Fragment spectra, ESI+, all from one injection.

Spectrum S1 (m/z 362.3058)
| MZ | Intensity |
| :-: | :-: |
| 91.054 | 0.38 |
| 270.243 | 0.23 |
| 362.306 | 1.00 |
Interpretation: The ion is C23H40NO2+. Class: Benzene and substituted derivatives. Confidence 1.00. Observed at 527 s.

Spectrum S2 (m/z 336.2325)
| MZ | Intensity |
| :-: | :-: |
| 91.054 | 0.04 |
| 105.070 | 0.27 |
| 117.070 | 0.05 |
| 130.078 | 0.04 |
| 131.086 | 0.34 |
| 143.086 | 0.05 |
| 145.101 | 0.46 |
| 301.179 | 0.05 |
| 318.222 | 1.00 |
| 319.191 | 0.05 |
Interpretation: Ion C23H30NO+, likely [M+H]+ of C23H29NO; structure open. Confidence 0.97. Observed at 529 s.

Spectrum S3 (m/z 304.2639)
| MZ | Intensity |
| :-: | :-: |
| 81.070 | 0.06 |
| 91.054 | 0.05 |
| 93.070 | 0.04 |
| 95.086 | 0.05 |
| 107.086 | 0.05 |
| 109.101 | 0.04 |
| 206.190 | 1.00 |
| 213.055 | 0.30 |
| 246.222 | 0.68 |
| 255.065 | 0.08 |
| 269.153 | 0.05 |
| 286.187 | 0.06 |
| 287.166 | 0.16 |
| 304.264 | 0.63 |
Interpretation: The ion is C20H34NO+. Confidence 0.96. Observed at 535 s.

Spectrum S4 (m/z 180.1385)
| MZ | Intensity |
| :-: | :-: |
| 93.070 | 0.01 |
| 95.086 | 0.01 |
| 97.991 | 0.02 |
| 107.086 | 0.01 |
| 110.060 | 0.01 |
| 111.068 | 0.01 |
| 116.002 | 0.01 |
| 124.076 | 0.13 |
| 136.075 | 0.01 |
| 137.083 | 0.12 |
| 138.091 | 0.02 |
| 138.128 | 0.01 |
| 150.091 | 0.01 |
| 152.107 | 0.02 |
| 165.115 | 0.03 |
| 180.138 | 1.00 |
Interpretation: The ion is C11H18NO+. Confidence 1.00. Observed at 522 s.

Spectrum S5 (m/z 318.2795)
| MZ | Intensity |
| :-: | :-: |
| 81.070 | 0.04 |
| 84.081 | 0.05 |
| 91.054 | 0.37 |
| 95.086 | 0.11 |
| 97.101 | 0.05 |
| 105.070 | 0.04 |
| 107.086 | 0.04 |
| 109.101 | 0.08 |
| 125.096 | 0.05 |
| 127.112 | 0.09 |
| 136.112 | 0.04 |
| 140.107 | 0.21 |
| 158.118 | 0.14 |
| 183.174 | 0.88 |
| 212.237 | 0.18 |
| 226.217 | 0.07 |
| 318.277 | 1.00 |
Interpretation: Not annotated. Observed at 536 s.

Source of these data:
Source given for the study: environmental samples
Mass spectrometer: Q Exactive
Preparation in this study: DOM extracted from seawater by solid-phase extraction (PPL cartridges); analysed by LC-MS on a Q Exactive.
Study design: Non-targeted metabolomics of dissolved organic matter extracted from coral reef seawater in Curacao. The runs are environmental samples with blanks and a pooled QC, and no experimental groups are defined.
Sample: material: coral reef seawater dissolved organic matter; extract: solid-phase extraction (PPL); setting: coral reef; method: Q Exactive LC-MS
Data set: DOM - Curacao Coral Reef
Tags: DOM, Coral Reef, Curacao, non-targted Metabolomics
